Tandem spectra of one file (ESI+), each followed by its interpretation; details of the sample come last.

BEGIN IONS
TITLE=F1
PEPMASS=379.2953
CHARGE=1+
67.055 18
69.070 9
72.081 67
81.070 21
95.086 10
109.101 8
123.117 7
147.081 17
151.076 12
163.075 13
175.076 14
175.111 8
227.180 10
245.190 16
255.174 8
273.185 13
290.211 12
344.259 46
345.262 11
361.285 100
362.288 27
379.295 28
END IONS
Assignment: Ion C22H39N2O3+, likely [M+H]+ of C22H38N2O3; structure open. (p = 0.88). Retention time: 235 s.
Peak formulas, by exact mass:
67.055 C5H7+
69.070 C5H9+
72.081 C4H10N+
81.070 C6H9+
95.086 C7H11+
109.101 C8H13+
123.117 C9H15+
147.081 C10H11O+
151.076 C9H11O2+
163.075 C10H11O2+
175.076 C11H11O2+
175.111 C12H15O+
245.190 C17H25O+
290.211 C18H28NO2+
344.259 C22H34NO2+
361.285 C22H37N2O2+
379.295 C22H39N2O3+ precursor

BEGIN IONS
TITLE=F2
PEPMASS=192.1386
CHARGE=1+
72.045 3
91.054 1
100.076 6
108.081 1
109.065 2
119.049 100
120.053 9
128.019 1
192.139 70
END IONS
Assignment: Neutral formula C12H17NO ([M+H]+); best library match DEET, SMILES CCN(CC)C(=O)c1cccc(C)c1. Belongs to Benzenoids / Benzene and substituted derivatives. Retention time: 237 s.
Peak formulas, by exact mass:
72.045 C3H6NO+
91.054 C7H7+ (piece *c1cccc(C)c1)
100.076 C5H10NO+ (piece *C(=O)N(CC)CC)
109.065 C7H9O+
119.049 C8H7O+ (piece *C(=O)c1cccc(C)c1)
192.139 C12H18NO+ precursor

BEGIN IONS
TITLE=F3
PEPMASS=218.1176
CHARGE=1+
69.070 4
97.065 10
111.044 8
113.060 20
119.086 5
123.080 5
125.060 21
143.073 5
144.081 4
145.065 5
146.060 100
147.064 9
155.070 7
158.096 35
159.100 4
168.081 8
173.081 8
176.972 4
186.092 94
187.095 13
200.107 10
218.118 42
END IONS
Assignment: The ion is C13H16NO2+. (p = 1.00). Retention time: 237 s.
Peak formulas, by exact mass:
97.065 C6H9O+
111.044 C6H7O2+
113.060 C6H9O2+
119.086 C9H11+
123.080 C8H11O+
125.060 C7H9O2+
145.065 C10H9O+
146.060 C9H8NO+
158.096 C11H12N+
168.081 C12H10N+
186.092 C12H12NO+
200.107 C13H14NO+
218.118 C13H16NO2+ precursor

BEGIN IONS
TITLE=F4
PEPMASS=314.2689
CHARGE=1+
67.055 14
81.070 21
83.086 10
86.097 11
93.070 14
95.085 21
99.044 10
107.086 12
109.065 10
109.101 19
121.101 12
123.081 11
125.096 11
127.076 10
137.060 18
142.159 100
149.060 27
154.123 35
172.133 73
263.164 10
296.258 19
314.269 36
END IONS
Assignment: The ion is C18H36NO3+. (p = 0.99). Retention time: 238 s.
Peak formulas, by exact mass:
67.055 C5H7+
81.070 C6H9+
83.086 C6H11+
86.097 C5H12N+
93.070 C7H9+
95.085 C7H11+
99.044 C5H7O2+
107.086 C8H11+
109.065 C7H9O+
109.101 C8H13+
121.101 C9H13+
123.081 C8H11O+
125.096 C8H13O+
127.076 C7H11O2+
137.060 C8H9O2+
142.159 C9H20N+
154.123 C9H16NO+
172.133 C9H18NO2+
296.258 C18H34NO2+
314.269 C18H36NO3+ precursor

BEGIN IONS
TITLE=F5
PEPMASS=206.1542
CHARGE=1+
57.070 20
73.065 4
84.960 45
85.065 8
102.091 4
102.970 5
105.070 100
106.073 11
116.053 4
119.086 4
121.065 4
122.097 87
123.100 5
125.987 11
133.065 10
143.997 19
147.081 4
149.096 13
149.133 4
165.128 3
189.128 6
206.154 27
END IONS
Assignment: Ion C13H20NO+, likely [M+H]+ of C13H19NO; structure open. (p = 0.98). Retention time: 239 s.
Peak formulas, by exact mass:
57.070 C4H9+
73.065 C4H9O+
85.065 C5H9O+
105.070 C8H9+
122.097 C8H12N+
133.065 C9H9O+
149.096 C10H13O+
189.128 C13H17O+
206.154 C13H20NO+ precursor

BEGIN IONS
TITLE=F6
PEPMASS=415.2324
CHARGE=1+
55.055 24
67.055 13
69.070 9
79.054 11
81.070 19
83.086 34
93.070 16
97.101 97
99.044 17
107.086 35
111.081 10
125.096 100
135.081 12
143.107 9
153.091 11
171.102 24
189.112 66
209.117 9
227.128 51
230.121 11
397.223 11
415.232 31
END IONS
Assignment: The ion is C21H35O8+. (p = 0.94). Retention time: 239 s.
Peak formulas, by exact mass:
55.055 C4H7+
67.055 C5H7+
69.070 C5H9+
79.054 C6H7+
81.070 C6H9+
83.086 C6H11+
93.070 C7H9+
97.101 C7H13+
99.044 C5H7O2+
107.086 C8H11+
111.081 C7H11O+
125.096 C8H13O+
135.081 C9H11O+
143.107 C8H15O2+
153.091 C9H13O2+
171.102 C9H15O3+
189.112 C9H17O4+
209.117 C12H17O3+
227.128 C12H19O4+
397.223 C21H33O7+
415.232 C21H35O8+ precursor

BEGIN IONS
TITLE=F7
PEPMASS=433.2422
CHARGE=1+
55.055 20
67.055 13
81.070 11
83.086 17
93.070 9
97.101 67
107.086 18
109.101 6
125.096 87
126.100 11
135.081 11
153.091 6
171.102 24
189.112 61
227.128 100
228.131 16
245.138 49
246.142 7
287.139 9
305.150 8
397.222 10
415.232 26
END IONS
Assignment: Tentative composition C21H37O9+. Retention time: 241 s.
Peak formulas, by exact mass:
55.055 C4H7+
67.055 C5H7+
81.070 C6H9+
83.086 C6H11+
93.070 C7H9+
97.101 C7H13+
107.086 C8H11+
109.101 C8H13+
125.096 C8H13O+
135.081 C9H11O+
153.091 C9H13O2+
171.102 C9H15O3+
189.112 C9H17O4+
227.128 C12H19O4+
245.138 C12H21O5+
397.222 C21H33O7+
415.232 C21H35O8+

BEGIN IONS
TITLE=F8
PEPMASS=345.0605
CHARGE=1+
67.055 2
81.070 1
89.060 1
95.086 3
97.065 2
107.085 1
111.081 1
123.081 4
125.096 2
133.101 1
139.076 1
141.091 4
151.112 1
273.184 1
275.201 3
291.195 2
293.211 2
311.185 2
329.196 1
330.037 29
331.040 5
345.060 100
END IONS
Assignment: Ion C17H13O8+, likely [M+H]+ of C17H12O8; structure open. (p = 0.92). Retention time: 242 s.
Peak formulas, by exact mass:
67.055 C5H7+
330.037 C16H10O8+•
345.060 C17H13O8+ precursor

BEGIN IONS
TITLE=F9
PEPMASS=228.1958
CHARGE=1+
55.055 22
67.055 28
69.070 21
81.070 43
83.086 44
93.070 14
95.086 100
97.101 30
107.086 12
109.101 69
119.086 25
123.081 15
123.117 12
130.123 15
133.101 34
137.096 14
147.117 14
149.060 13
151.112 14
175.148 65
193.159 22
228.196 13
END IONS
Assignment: The ion is C13H26NO2+. Likely class: Fatty Acyls. (p = 1.00). Retention time: 242 s.
Peak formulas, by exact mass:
55.055 C4H7+
67.055 C5H7+
69.070 C5H9+
81.070 C6H9+
83.086 C6H11+
93.070 C7H9+
95.086 C7H11+
97.101 C7H13+
107.086 C8H11+
109.101 C8H13+
119.086 C9H11+
123.081 C8H11O+
123.117 C9H15+
130.123 C7H16NO+
133.101 C10H13+
147.117 C11H15+
151.112 C10H15O+
175.148 C13H19+
193.159 C13H21O+
228.196 C13H26NO2+ precursor

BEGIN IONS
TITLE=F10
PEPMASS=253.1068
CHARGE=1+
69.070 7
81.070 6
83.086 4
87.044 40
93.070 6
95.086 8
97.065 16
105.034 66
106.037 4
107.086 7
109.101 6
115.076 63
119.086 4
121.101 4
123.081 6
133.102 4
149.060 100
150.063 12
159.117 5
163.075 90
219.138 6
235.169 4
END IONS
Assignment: Ion C13H17O5+, likely [M+H]+ of C13H16O5; structure open. Likely class: Benzene and substituted derivatives. (p = 0.93). Retention time: 242 s.
Peak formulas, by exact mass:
69.070 C5H9+
81.070 C6H9+
83.086 C6H11+
87.044 C4H7O2+
93.070 C7H9+
95.086 C7H11+
97.065 C6H9O+
105.034 C7H5O+
107.086 C8H11+
109.101 C8H13+
115.076 C6H11O2+
119.086 C9H11+
123.081 C8H11O+
149.060 C9H9O2+
163.075 C10H11O2+

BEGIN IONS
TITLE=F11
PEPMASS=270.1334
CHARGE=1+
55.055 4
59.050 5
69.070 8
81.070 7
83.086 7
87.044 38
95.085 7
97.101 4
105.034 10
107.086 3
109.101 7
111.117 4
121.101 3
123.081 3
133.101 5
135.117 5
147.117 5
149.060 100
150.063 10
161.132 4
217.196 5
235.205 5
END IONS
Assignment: Ion C13H20NO5+, likely [M+NH4]+ of C13H16O5; structure open. Likely class: Benzene and substituted derivatives. (p = 0.99). Retention time: 243 s.
Candidates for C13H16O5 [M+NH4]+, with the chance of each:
2-(2-acetyloxyethoxy)ethyl benzoate, CC(=O)OCCOCCOC(=O)c1ccccc1 (in silico) (15%)
2-hydroxyethyl 2-(2-phenyl-1,3-dioxolan-2-yl)acetate, O=C(CC1(c2ccccc2)OCCO1)OCCO (9%)
not listed (76%)
Peak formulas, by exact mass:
59.050 C3H7O+
69.070 C5H9+
81.070 C6H9+
83.086 C6H11+
87.044 C4H7O2+
95.085 C7H11+
97.101 C7H13+
105.034 C7H5O+
109.101 C8H13+
133.101 C10H13+
135.117 C10H15+
147.117 C11H15+
149.060 C9H9O2+

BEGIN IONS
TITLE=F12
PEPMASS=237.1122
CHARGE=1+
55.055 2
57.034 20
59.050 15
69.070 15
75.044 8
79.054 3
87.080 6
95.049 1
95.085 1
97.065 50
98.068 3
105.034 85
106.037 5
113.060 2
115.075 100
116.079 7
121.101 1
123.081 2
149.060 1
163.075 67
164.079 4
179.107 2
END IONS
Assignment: Ion C13H17O4+, likely [M+H]+ of C13H16O4; structure open. Likely class: Benzene and substituted derivatives. (p = 0.93). Retention time: 245 s.
Peak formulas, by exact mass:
57.034 C3H5O+
59.050 C3H7O+
69.070 C5H9+
75.044 C3H7O2+
87.080 C5H11O+
97.065 C6H9O+
105.034 C7H5O+
115.075 C6H11O2+
163.075 C10H11O2+

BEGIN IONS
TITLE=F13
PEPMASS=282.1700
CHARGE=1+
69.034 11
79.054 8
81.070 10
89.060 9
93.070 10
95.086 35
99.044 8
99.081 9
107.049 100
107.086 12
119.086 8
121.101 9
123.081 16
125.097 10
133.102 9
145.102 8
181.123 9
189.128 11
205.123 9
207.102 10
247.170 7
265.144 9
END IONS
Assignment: The ion is C15H24NO4+. (p = 1.00). Retention time: 245 s.
Peak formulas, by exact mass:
69.034 C4H5O+
79.054 C6H7+
81.070 C6H9+
93.070 C7H9+
95.086 C7H11+
99.044 C5H7O2+
99.081 C6H11O+
107.049 C7H7O+
107.086 C8H11+
119.086 C9H11+
121.101 C9H13+
123.081 C8H11O+
125.097 C8H13O+
133.102 C10H13+
145.102 C11H13+
181.123 C11H17O2+
189.128 C13H17O+
205.123 C13H17O2+
207.102 C12H15O3+
265.144 C15H21O4+

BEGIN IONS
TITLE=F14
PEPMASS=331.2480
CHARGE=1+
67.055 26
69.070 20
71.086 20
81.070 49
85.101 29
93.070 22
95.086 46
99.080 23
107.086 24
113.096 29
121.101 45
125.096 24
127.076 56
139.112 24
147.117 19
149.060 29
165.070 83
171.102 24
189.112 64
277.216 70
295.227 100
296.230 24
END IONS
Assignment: Ion C18H35O5+, likely [M+H]+ of C18H34O5; structure open. (p = 0.96). Retention time: 246 s.
Peak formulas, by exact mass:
67.055 C5H7+
69.070 C5H9+
71.086 C5H11+
81.070 C6H9+
85.101 C6H13+
93.070 C7H9+
95.086 C7H11+
99.080 C6H11O+
107.086 C8H11+
113.096 C7H13O+
121.101 C9H13+
125.096 C8H13O+
127.076 C7H11O2+
139.112 C9H15O+
147.117 C11H15+
149.060 C9H9O2+
171.102 C9H15O3+
189.112 C9H17O4+
277.216 C18H29O2+
295.227 C18H31O3+

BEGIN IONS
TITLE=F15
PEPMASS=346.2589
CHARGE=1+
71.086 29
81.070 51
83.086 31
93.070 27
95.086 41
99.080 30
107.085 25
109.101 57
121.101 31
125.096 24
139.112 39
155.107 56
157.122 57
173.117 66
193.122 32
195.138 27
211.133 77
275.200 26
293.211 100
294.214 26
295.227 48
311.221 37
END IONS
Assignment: Ion C18H36NO5+, likely [M+NH4]+ of C18H32O5; structure open. (p = 0.98). Retention time: 246 s.
Peak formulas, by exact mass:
71.086 C5H11+
81.070 C6H9+
83.086 C6H11+
93.070 C7H9+
95.086 C7H11+
99.080 C6H11O+
107.085 C8H11+
109.101 C8H13+
121.101 C9H13+
125.096 C8H13O+
139.112 C9H15O+
155.107 C9H15O2+
157.122 C9H17O2+
173.117 C9H17O3+
275.200 C18H27O2+
293.211 C18H29O3+
311.221 C18H31O4+

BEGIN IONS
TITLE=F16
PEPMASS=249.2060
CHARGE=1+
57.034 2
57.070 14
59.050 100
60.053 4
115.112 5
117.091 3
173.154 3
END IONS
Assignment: Ion C13H29O4+, likely [M+H]+ of C13H28O4; structure open. Likely class: Organooxygen compounds. (p = 0.99). Retention time: 247 s.
Candidates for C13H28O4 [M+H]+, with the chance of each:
Tri(propylene glycol) butyl ether, CCCCOCC(C)OCC(C)OCC(C)O (11%)
2-[2-(2-butoxypropoxy)propoxy]propan-1-ol, CCCCOC(C)COC(C)COC(C)CO (4%)
3-[3-(3-butoxypropoxy)propoxy]propan-1-ol, CCCCOCCCOCCCOCCCO (3%)
not listed (82%)
Peak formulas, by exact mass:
57.070 C4H9+
59.050 C3H7O+
115.112 C7H15O+

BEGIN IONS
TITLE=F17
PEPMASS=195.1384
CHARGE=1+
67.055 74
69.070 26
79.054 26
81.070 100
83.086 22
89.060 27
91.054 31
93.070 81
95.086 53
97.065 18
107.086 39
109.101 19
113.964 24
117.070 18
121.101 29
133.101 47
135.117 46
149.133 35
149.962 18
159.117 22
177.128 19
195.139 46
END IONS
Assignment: The ion is C12H19O2+. (p = 1.00). Retention time: 248 s.
Peak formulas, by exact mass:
67.055 C5H7+
69.070 C5H9+
79.054 C6H7+
81.070 C6H9+
83.086 C6H11+
91.054 C7H7+
93.070 C7H9+
95.086 C7H11+
97.065 C6H9O+
107.086 C8H11+
109.101 C8H13+
117.070 C9H9+
121.101 C9H13+
133.101 C10H13+
135.117 C10H15+
149.133 C11H17+
159.117 C12H15+
177.128 C12H17O+
195.139 C12H19O2+ precursor

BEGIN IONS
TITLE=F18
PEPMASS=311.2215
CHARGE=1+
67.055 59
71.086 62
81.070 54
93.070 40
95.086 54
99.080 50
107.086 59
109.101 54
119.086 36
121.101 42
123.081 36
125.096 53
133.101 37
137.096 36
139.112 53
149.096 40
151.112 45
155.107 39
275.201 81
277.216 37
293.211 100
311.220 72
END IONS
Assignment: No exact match. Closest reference: FA 18:3;O ([M+H]+ 295.2268), shifted by +15.9949 (+O). 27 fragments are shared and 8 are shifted. Likely C18H30O4, observed as [M+H]+. The formula is firmer than the structure. May be an in-source fragment of F15. Retention time: 248 s.
Peak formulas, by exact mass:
67.055 C5H7+
71.086 C5H11+
81.070 C6H9+
93.070 C7H9+
95.086 C7H11+
99.080 C6H11O+
107.086 C8H11+
109.101 C8H13+
119.086 C9H11+
121.101 C9H13+
123.081 C8H11O+
125.096 C8H13O+
133.101 C10H13+
137.096 C9H13O+
139.112 C9H15O+
149.096 C10H13O+
151.112 C10H15O+
293.211 C18H29O3+
311.220 C18H31O4+ precursor

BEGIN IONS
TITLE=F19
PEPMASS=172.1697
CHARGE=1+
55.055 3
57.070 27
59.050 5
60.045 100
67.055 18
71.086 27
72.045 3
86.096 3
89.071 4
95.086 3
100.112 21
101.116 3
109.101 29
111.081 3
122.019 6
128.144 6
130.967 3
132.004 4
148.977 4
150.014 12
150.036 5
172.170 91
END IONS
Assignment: Ion C10H22NO+, likely [M+H]+ of C10H21NO; structure open. (p = 0.97). Retention time: 249 s.
Peak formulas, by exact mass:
57.070 C4H9+
59.050 C3H7O+
60.045 C2H6NO+
67.055 C5H7+
71.086 C5H11+
100.112 C6H14N+
109.101 C8H13+
128.144 C8H18N+
172.170 C10H22NO+ precursor

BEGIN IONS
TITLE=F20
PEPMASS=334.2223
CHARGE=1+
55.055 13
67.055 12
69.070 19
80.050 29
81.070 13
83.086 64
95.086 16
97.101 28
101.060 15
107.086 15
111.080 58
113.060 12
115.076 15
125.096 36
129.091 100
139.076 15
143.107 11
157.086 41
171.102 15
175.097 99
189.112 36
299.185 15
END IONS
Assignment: The ion is C16H32NO6+. (p = 0.99). Retention time: 250 s.
Peak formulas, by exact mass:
55.055 C4H7+
67.055 C5H7+
69.070 C5H9+
81.070 C6H9+
83.086 C6H11+
95.086 C7H11+
97.101 C7H13+
101.060 C5H9O2+
107.086 C8H11+
111.080 C7H11O+
113.060 C6H9O2+
115.076 C6H11O2+
125.096 C8H13O+
129.091 C7H13O2+
139.076 C8H11O2+
143.107 C8H15O2+
157.086 C8H13O3+
171.102 C9H15O3+
175.097 C8H15O4+
189.112 C9H17O4+
299.185 C16H27O5+

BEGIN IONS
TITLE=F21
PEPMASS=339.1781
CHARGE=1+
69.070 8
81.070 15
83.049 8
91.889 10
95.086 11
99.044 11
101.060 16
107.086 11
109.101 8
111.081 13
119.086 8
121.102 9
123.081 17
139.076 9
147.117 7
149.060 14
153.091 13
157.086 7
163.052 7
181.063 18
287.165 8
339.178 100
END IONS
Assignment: Ion C16H28NaO6+, likely [M+Na]+ of C16H28O6; structure open. This ion alone may not settle the call. (p = 0.92). Retention time: 250 s.
Peak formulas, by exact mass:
69.070 C5H9+
81.070 C6H9+
83.049 C5H7O+
95.086 C7H11+
99.044 C5H7O2+
101.060 C5H9O2+
107.086 C8H11+
109.101 C8H13+
111.081 C7H11O+
119.086 C9H11+
121.102 C9H13+
123.081 C8H11O+
139.076 C8H11O2+
147.117 C11H15+
149.060 C9H9O2+
153.091 C9H13O2+
157.086 C8H13O3+
339.178 C16H28NaO6+ precursor

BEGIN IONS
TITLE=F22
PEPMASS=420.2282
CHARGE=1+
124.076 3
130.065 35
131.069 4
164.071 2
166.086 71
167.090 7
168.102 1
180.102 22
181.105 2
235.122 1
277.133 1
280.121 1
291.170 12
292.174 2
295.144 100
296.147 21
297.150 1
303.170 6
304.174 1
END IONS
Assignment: Tentative composition C25H30N3O3+. (p = 0.61). Retention time: 251 s.
Peak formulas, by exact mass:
130.065 C9H8N+
166.086 C9H12NO2+
180.102 C10H14NO2+
291.170 C16H23N2O3+
295.144 C18H19N2O2+
303.170 C17H23N2O3+

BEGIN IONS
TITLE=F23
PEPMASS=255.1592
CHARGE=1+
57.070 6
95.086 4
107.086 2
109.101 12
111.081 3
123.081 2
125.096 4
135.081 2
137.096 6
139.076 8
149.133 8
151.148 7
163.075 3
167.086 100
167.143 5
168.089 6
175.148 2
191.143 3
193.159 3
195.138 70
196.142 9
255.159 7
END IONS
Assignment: Ion C14H23O4+, likely [M+H]+ of C14H22O4; structure open. (p = 0.91). Retention time: 254 s.
Peak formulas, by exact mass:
57.070 C4H9+
95.086 C7H11+
109.101 C8H13+
137.096 C9H13O+
139.076 C8H11O2+
149.133 C11H17+
151.148 C11H19+
167.086 C13H11+
167.143 C11H19O+
195.138 C12H19O2+
255.159 C14H23O4+ precursor

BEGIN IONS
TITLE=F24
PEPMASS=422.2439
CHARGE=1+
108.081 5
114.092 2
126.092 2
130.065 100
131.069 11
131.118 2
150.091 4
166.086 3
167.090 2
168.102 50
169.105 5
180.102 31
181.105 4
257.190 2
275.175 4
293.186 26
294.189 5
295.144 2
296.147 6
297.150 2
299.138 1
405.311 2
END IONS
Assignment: Ion C25H32N3O3+, likely [M+H]+ of C25H31N3O3; structure open. (p = 0.90). Retention time: 255 s.
Peak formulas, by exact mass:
108.081 C7H10N+
130.065 C9H8N+
168.102 C9H14NO2+
180.102 C10H14NO2+
293.186 C16H25N2O3+

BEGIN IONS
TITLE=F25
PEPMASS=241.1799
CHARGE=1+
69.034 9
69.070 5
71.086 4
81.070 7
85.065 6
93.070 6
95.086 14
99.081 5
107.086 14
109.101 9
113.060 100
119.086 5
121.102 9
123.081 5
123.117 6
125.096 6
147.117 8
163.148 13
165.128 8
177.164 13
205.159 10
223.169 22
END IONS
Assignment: The ion is C14H25O3+. (p = 1.00). Retention time: 256 s.
Peak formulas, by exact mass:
69.034 C4H5O+
69.070 C5H9+
71.086 C5H11+
81.070 C6H9+
85.065 C5H9O+
93.070 C7H9+
95.086 C7H11+
99.081 C6H11O+
107.086 C8H11+
109.101 C8H13+
113.060 C6H9O2+
119.086 C9H11+
121.102 C9H13+
123.081 C8H11O+
123.117 C9H15+
125.096 C8H13O+
147.117 C11H15+
163.148 C12H19+
165.128 C11H17O+
177.164 C13H21+
205.159 C14H21O+
223.169 C14H23O2+
